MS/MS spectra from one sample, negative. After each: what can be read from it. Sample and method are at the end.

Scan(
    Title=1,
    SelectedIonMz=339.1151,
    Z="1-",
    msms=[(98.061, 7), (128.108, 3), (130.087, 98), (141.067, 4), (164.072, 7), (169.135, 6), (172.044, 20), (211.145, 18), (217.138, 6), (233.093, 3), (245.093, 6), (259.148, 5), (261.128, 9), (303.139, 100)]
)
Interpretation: Likely formula C13H24N2O4S ([M+Cl]-, ion C13H24ClN2O4S-). Class: Carboxylic acids and derivatives. This ion alone may not settle the call. Confidence 0.93. Retention 9.6 min.
Fragment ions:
- 98.061 = C5H8NO-
- 130.087 = C6H12NO2-
- 164.072 = C9H10NO2-
- 169.135 = C9H17N2O-
- 172.044 = C7H10NO2S-
- 211.145 = C11H19N2O2-
- 217.138 = C10H21N2OS-
- 259.148 = C12H23N2O2S- (loss of CHClO2)
- 261.128 = C11H21N2O3S- (loss of C2H3ClO)
- 303.139 = C13H23N2O4S- (loss of HCl)

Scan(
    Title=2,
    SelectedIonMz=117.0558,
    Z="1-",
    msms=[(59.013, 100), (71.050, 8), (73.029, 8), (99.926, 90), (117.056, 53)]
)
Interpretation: Ion formula C5H9O3-; adduct and structure open. Confidence 1.00. Retention 8.2 min.
Fragment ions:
- 59.013 = C2H3O2- (loss of C3H6O)
- 71.050 = C4H7O- (loss of CH2O2)
- 73.029 = C3H5O2- (loss of C2H4O)
- 117.056 = C5H9O3- (precursor)

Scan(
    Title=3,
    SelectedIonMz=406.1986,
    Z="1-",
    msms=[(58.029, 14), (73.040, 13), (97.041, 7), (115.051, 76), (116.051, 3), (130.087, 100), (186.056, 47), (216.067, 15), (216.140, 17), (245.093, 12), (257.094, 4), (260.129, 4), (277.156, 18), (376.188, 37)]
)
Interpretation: Likely formula C20H29N3O6 ([M-H]-, ion C20H28N3O6-). Class: Polypeptides. Confidence 1.00. Retention 8.8 min.
Fragment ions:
- 58.029 = C2H4NO-
- 73.040 = C2H5N2O-
- 97.041 = C4H5N2O-
- 115.051 = C4H7N2O2-
- 130.087 = C6H12NO2-
- 186.056 = C11H8NO2-
- 216.067 = C12H10NO3-
- 216.140 = C14H18NO-
- 245.093 = C13H13N2O3-
- 257.094 = C14H13N2O3-
- 277.156 = C15H21N2O3-
- 376.188 = C19H26N3O5- (loss of CH2O)
Possible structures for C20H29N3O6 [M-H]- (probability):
- CC(=O)NC(CO)C(=O)NC(Cc1ccccc1)C(=O)NC(CC(C)C)C(=O)O (in silico) 18%
- other 82%

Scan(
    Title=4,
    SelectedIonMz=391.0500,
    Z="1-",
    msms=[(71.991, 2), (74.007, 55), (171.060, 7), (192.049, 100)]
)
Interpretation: Ion formula C16H17ClN2NaO4S-; adduct and structure open. This ion alone may not settle the call. Confidence 0.94. Retention 9.1 min.
Fragment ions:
- 74.007 = C2H4NS-
- 171.060 = C7H11N2OS-
- 192.049 = C10H10NOS-

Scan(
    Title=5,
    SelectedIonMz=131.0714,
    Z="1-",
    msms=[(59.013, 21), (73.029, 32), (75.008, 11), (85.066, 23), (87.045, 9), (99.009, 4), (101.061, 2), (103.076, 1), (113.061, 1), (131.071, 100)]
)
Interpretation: Ion formula C6H11O3-; adduct and structure open. Confidence 1.00. Retention 5.3 min.
Fragment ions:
- 59.013 = C2H3O2- (loss of C4H8O)
- 73.029 = C3H5O2- (loss of C3H6O)
- 75.008 = C2H3O3- (loss of C4H8)
- 85.066 = C5H9O- (loss of CH2O2)
- 87.045 = C4H7O2- (loss of C2H4O)
- 101.061 = C5H9O2- (loss of CH2O)
- 131.071 = C6H11O3- (precursor)

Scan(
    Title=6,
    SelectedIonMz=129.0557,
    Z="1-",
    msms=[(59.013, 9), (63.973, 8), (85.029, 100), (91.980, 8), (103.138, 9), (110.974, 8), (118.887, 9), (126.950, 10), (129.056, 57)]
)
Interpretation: Ion formula C6H9O3-; adduct and structure open. Confidence 1.00. Retention 6.7 min.
Fragment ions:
- 59.013 = C2H3O2- (loss of C4H6O)
- 85.029 = C4H5O2- (loss of C2H4O)
- 129.056 = C6H9O3- (precursor)

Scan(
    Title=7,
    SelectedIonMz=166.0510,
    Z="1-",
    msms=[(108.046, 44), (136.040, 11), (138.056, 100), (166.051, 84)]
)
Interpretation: Putatively Pyridoxal (C8H9NO3, [M-H]-): Cc1ncc(CO)c(C=O)c1O. Retention 9.0 min.
Fragment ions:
- 108.046 = C6H6NO- (loss of C2H2O2)
- 136.040 = C7H6NO2- (loss of CH2O)
- 138.056 = C7H8NO2- (loss of CO)
- 166.051 = C8H8NO3- (precursor)

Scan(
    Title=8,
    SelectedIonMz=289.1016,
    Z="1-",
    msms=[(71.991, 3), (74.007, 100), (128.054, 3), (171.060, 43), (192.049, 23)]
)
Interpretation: Likely formula C15H18N2O2S ([M-H]-, ion C15H17N2O2S-). Confidence 0.99. Retention 9.2 min.
Fragment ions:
- 74.007 = C2H4NS-
- 171.060 = C7H11N2OS-
- 192.049 = C10H10NOS- (loss of C5H7NO)
Possible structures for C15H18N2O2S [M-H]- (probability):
- CC1(C)CN2C(=O)C(NC(=O)Cc3ccccc3)C2S1 (in silico) 20%
- other 80%

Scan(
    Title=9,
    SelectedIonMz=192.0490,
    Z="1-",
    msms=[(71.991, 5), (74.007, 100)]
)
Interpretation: Likely formula C10H11NOS ([M-H]-, ion C10H10NOS-). Class: Benzene and substituted derivatives. Confidence 0.97. Retention 9.1 min.
Fragment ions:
- 71.991 = C2H2NS-
- 74.007 = C2H4NS-
Possible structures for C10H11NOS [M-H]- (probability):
- N-ethanethioyl-2-phenylacetamide, CC(=S)NC(=O)Cc1ccccc1 20%
- O=C(Cc1ccccc1)NC=CS (in silico) 10%
- other 70%

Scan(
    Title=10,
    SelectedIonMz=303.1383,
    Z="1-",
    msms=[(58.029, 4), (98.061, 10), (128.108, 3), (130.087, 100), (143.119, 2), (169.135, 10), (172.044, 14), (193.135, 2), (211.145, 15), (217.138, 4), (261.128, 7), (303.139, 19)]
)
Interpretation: Ion formula C13H23N2O4S-; adduct and structure open. Confidence 1.00. Retention 9.5 min.
Fragment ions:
- 98.061 = C5H8NO-
- 130.087 = C6H12NO2-
- 169.135 = C9H17N2O-
- 172.044 = C7H10NO2S-
- 211.145 = C11H19N2O2- (loss of C2H4O2S)
- 217.138 = C10H21N2OS- (loss of C3H2O3)
- 261.128 = C11H21N2O3S- (loss of C2H2O)
- 303.139 = C13H23N2O4S- (precursor)

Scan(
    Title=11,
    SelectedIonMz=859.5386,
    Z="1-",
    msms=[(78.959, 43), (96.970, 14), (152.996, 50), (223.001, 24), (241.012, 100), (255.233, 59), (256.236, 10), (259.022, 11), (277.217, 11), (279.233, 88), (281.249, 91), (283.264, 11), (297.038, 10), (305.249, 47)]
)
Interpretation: Lipid: PI 36:3 (C45H81O13P, [M-H]-). Sum composition; the individual chains are not resolved. Retention 5.3 min.
Fragment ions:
- 78.959 = O3P-
- 96.970 = H2O4P-
- 152.996 = C3H6O5P-
- 223.001 = C6H8O7P-
- 241.012 = C6H10O8P-
- 255.233 = C16H31O2-
- 259.022 = C6H12O9P-
- 277.217 = C18H29O2-
- 279.233 = C18H31O2-
- 281.249 = C18H33O2-
- 283.264 = C18H35O2-
- 297.038 = C9H14O9P-
- 305.249 = C20H33O2-

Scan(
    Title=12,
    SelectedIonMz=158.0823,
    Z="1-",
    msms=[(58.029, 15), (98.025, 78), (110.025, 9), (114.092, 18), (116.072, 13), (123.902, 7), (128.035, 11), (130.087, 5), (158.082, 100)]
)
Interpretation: Likely formula C7H13NO3 ([M-H]-, ion C7H12NO3-). Confidence 0.97. Retention 8.9 min.
Fragment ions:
- 58.029 = C2H4NO-
- 98.025 = C4H4NO2- (loss of C3H8O)
- 110.025 = C5H4NO2- (loss of C2H8O)
- 114.092 = C6H12NO- (loss of CO2)
- 116.072 = C5H10NO2- (loss of C2H2O)
- 128.035 = C5H6NO3- (loss of C2H6)
- 130.087 = C6H12NO2- (loss of CO)
- 158.082 = C7H12NO3- (precursor)

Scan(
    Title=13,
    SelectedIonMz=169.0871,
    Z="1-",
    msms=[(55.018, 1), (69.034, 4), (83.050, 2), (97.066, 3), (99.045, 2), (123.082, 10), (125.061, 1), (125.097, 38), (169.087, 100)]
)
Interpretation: Level 4: C9H13O3-. Retention 8.1 min.
Fragment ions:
- 69.034 = C4H5O-
- 83.050 = C5H7O- (loss of C4H6O2)
- 97.066 = C6H9O- (loss of C3H4O2)
- 99.045 = C5H7O2- (loss of C4H6O)
- 123.082 = C8H11O- (loss of CH2O2)
- 125.097 = C8H13O- (loss of CO2)
- 169.087 = C9H13O3- (precursor)

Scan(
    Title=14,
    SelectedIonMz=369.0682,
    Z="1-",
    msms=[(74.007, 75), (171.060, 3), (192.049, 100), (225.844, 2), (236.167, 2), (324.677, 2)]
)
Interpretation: [M+Cl]- of C16H18N2O4S: Penicillin G, CC1(C)SC2C(NC(=O)Cc3ccccc3)C(=O)N2C1C(=O)O, or an isomer much like it. Confidence 0.93. Retention 9.1 min.
Fragment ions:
- 74.007 = C2H4NS-
- 192.049 = C10H10NOS-
Possible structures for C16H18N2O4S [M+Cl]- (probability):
- Penicillin G, CC1(C)SC2C(NC(=O)Cc3ccccc3)C(=O)N2C1C(=O)O 93%
- other 7%

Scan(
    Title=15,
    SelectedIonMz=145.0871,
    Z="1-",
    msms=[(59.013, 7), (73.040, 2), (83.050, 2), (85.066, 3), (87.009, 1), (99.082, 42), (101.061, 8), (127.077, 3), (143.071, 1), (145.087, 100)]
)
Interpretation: Ion formula C7H13O3-; adduct and structure open. Confidence 1.00. Retention 5.4 min.
Fragment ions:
- 59.013 = C2H3O2- (loss of C5H10O)
- 83.050 = C5H7O- (loss of C2H6O2)
- 85.066 = C5H9O- (loss of C2H4O2)
- 99.082 = C6H11O- (loss of CH2O2)
- 101.061 = C5H9O2- (loss of C2H4O)
- 127.077 = C7H11O2- (loss of H2O)
- 145.087 = C7H13O3- (precursor)

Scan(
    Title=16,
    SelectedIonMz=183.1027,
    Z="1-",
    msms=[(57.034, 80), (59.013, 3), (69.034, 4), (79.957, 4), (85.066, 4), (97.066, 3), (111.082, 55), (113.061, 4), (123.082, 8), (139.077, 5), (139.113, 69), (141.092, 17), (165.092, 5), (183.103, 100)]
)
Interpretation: Ion formula C10H15O3-; adduct and structure open. Confidence 1.00. Retention 8.1 min.
Fragment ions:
- 57.034 = C3H5O-
- 59.013 = C2H3O2-
- 69.034 = C4H5O-
- 85.066 = C5H9O- (loss of C5H6O2)
- 111.082 = C7H11O- (loss of C3H4O2)
- 113.061 = C6H9O2- (loss of C4H6O)
- 123.082 = C8H11O- (loss of C2H4O2)
- 139.077 = C8H11O2- (loss of C2H4O)
- 139.113 = C9H15O- (loss of CO2)
- 141.092 = C8H13O2- (loss of C2H2O)
- 165.092 = C10H13O2- (loss of H2O)
- 183.103 = C10H15O3- (precursor)

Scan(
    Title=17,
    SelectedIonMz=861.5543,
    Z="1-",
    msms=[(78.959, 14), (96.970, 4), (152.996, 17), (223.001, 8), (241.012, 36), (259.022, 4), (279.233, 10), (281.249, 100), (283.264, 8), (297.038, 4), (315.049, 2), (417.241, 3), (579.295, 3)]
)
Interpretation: [M-H]- of PI 18:1_18:1, C45H83O13P (rule-based lipid annotation). Retention 5.3 min.
Fragment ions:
- 78.959 = O3P-
- 96.970 = H2O4P-
- 152.996 = C3H6O5P-
- 223.001 = C6H8O7P-
- 241.012 = C6H10O8P-
- 259.022 = C6H12O9P-
- 279.233 = C18H31O2-
- 281.249 = C18H33O2-
- 283.264 = C18H35O2-

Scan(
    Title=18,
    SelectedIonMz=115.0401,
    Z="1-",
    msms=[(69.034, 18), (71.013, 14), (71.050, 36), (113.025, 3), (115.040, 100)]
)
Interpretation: Ion formula C5H7O3-; adduct and structure open. Confidence 1.00. Retention 8.2 min.
Fragment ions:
- 69.034 = C4H5O- (loss of CH2O2)
- 71.013 = C3H3O2- (loss of C2H4O)
- 71.050 = C4H7O- (loss of CO2)
- 115.040 = C5H7O3- (precursor)

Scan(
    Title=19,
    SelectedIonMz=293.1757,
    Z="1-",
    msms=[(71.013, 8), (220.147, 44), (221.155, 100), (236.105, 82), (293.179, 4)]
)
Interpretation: Likely formula C17H26O4 ([M-H]-, ion C17H25O4-). Confidence 0.99. Retention 8.1 min.
Fragment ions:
- 71.013 = C3H3O2-
- 220.147 = C14H20O2-•
- 221.155 = C14H21O2- (loss of C3H4O2)
- 236.105 = C13H16O4-•
- 293.179 = C17H25O4- (precursor)
Possible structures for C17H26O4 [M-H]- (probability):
- CC(C)(C)C1=CC(O)(CCC(=O)O)C=C(C(C)(C)C)C1=O 37%
- CCOC(=O)C1=CC(O)(C(C)(C)C)C(=O)C(C(C)(C)C)=C1 4%
- (3,5-ditert-butyl-4-hydroxyphenyl) 3-hydroxypropanoate, CC(C)(C)c1cc(OC(=O)CCO)cc(C(C)(C)C)c1O 4%
- other 55%

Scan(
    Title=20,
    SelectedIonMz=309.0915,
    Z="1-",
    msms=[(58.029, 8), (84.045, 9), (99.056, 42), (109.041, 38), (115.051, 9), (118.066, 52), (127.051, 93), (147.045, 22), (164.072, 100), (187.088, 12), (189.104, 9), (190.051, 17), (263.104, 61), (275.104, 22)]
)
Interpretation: Likely formula C14H18N2O4S ([M-H]-, ion C14H17N2O4S-). Class: Carboxylic acids and derivatives. Confidence 0.99. Retention 8.9 min.
Fragment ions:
- 58.029 = C2H4NO-
- 84.045 = C4H6NO-
- 99.056 = C4H7N2O-
- 109.041 = C5H5N2O-
- 115.051 = C4H7N2O2-
- 118.066 = C8H8N-
- 127.051 = C5H7N2O2-
- 147.045 = C9H7O2-
- 164.072 = C9H10NO2-
- 187.088 = C11H11N2O-
- 189.104 = C11H13N2O-
- 190.051 = C10H8NO3-
- 263.104 = C13H15N2O4- (loss of CH2S)
- 275.104 = C14H15N2O4- (loss of H2S)
Possible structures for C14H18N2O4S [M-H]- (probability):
- CC(=O)NC(CS)C(=O)NC(Cc1ccccc1)C(=O)O (in silico) 15%
- other 85%

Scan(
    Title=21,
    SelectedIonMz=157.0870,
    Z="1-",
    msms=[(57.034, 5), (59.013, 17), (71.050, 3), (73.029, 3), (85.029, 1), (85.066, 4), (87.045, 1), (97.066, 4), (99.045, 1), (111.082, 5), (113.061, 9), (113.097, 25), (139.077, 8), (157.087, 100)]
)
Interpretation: Ion formula C8H13O3-; adduct and structure open. Confidence 1.00. Retention 8.1 min.
Fragment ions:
- 57.034 = C3H5O-
- 59.013 = C2H3O2- (loss of C6H10O)
- 71.050 = C4H7O- (loss of C4H6O2)
- 73.029 = C3H5O2- (loss of C5H8O)
- 85.029 = C4H5O2- (loss of C4H8O)
- 85.066 = C5H9O- (loss of C3H4O2)
- 97.066 = C6H9O- (loss of C2H4O2)
- 99.045 = C5H7O2- (loss of C3H6O)
- 111.082 = C7H11O- (loss of CH2O2)
- 113.061 = C6H9O2- (loss of C2H4O)
- 113.097 = C7H13O- (loss of CO2)
- 139.077 = C8H11O2- (loss of H2O)
- 157.087 = C8H13O3- (precursor)

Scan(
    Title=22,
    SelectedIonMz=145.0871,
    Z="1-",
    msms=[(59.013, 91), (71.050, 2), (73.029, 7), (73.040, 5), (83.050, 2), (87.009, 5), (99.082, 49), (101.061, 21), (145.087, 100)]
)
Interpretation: Ion formula C7H13O3-; adduct and structure open. Confidence 1.00. Retention 8.2 min.
Fragment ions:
- 59.013 = C2H3O2- (loss of C5H10O)
- 73.029 = C3H5O2- (loss of C4H8O)
- 87.009 = C3H3O3- (loss of C4H10)
- 99.082 = C6H11O- (loss of CH2O2)
- 101.061 = C5H9O2- (loss of C2H4O)
- 145.087 = C7H13O3- (precursor)

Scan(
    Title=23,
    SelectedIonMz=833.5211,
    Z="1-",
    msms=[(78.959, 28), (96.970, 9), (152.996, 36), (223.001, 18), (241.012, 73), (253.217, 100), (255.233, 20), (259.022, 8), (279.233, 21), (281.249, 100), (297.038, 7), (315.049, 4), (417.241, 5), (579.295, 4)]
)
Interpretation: Level 3: PI 16:1_18:1 | C43H79O13P | [M-H]-. Chain lengths come from the fragments; sn-positions and double-bond positions are open. Retention 5.3 min.
Fragment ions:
- 78.959 = O3P-
- 96.970 = H2O4P-
- 152.996 = C3H6O5P-
- 223.001 = C6H8O7P-
- 241.012 = C6H10O8P-
- 253.217 = C16H29O2-
- 255.233 = C16H31O2-
- 259.022 = C6H12O9P-
- 279.233 = C18H31O2-
- 281.249 = C18H33O2-
- 297.038 = C9H14O9P-
- 315.049 = C9H16O10P-
- 417.241 = C21H38O6P-
- 579.295 = C27H48O11P-

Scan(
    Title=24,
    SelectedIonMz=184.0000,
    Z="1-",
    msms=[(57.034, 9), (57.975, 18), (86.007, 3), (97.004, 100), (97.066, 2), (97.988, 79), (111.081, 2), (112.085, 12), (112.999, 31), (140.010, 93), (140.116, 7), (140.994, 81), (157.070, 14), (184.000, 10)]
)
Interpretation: Likely formula C5H3N3O5 ([M-H]-, ion C5H2N3O5-). Confidence 0.97. Retention 8.1 min.
Fragment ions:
- 97.004 = C3HN2O2- (loss of C2HNO3)
- 97.988 = C3NO3- (loss of C2H2N2O2)
- 112.999 = C3HN2O3- (loss of C2HNO2)
- 140.010 = C4H2N3O3- (loss of CO2)
- 140.994 = C4HN2O4- (loss of HNCO)
- 184.000 = C5H2N3O5- (precursor)
Possible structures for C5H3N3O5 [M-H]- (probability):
- O=C=NC1(O)C(=O)NC(=O)NC1=O (in silico) 7%
- O=C1NC(=O)C2(N1)OC(=O)NC2=O (in silico) 3%
- other 90%

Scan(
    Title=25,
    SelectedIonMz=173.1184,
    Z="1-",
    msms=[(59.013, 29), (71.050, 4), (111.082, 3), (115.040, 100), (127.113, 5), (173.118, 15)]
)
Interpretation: Ion formula C9H17O3-; adduct and structure open. Confidence 0.93. Retention 8.2 min.
Fragment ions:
- 59.013 = C2H3O2-
- 115.040 = C5H7O3- (loss of C4H10)
- 127.113 = C8H15O- (loss of CH2O2)
- 173.118 = C9H17O3- (precursor)

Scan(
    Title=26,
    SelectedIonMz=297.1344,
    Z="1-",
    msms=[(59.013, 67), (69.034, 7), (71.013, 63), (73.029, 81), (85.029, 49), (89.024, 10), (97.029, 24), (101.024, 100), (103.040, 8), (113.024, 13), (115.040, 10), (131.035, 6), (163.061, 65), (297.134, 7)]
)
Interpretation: Likely formula C15H22O6 ([M-H]-, ion C15H21O6-). Confidence 0.99. Retention 5.3 min.
Fragment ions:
- 59.013 = C2H3O2-
- 69.034 = C4H5O-
- 71.013 = C3H3O2-
- 73.029 = C3H5O2-
- 85.029 = C4H5O2-
- 89.024 = C3H5O3-
- 97.029 = C5H5O2-
- 101.024 = C4H5O3-
- 103.040 = C4H7O3-
- 113.024 = C5H5O3-
- 115.040 = C5H7O3-
- 131.035 = C5H7O4-
- 163.061 = C6H11O5-
- 297.134 = C15H21O6- (precursor)

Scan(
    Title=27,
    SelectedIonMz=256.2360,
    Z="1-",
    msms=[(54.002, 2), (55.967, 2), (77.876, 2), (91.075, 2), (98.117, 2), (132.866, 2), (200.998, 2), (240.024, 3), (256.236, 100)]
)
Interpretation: Unknown. Retention 7.0 min.

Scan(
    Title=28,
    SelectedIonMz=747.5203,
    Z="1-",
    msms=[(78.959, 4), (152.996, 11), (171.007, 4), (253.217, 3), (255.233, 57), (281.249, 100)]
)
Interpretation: phosphatidylglycerol (or its isomer BMP); PG 16:0_18:1; C40H77O10P; [M-H]-. Retention 8.1 min.
Fragment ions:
- 152.996 = C3H6O5P-
- 171.007 = C3H8O6P-
- 255.233 = C16H31O2-
- 281.249 = C18H33O2-

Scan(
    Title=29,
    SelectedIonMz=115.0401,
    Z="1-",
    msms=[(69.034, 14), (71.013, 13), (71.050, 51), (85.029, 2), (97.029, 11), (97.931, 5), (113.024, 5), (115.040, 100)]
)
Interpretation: Ion formula C5H7O3-; adduct and structure open. Confidence 1.00. Retention 9.0 min.
Fragment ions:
- 69.034 = C4H5O- (loss of CH2O2)
- 71.013 = C3H3O2- (loss of C2H4O)
- 71.050 = C4H7O- (loss of CO2)
- 85.029 = C4H5O2- (loss of CH2O)
- 97.029 = C5H5O2- (loss of H2O)
- 115.040 = C5H7O3- (precursor)

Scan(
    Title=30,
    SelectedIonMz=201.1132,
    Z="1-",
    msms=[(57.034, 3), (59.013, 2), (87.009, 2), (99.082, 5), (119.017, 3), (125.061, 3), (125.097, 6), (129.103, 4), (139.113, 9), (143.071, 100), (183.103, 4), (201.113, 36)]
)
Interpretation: Likely formula C10H18O4 ([M-H]-, ion C10H17O4-). Confidence 0.78. Retention 9.0 min.
Fragment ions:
- 99.082 = C6H11O-
- 125.097 = C8H13O- (loss of C2H4O3)
- 139.113 = C9H15O- (loss of CH2O3)
- 143.071 = C7H11O3- (loss of C3H6O)
- 183.103 = C10H15O3- (loss of H2O)
- 201.113 = C10H17O4- (precursor)
Possible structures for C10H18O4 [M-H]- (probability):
- CC(=O)CC(O)CCCCCC(=O)O (in silico) 17%
- other 83%

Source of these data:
Species: Mus musculus
Instrument: Thermo Exactive Plus Orbitrap
This injection: method: HILIC, negative mode; material: bone marrow-derived macrophages; treatment: cystine starvation; genotype: wild type; time: 9 h; chromatography: HILIC; XBridge BEH Amide (150 x 2.1mm, 2.5um)
Study: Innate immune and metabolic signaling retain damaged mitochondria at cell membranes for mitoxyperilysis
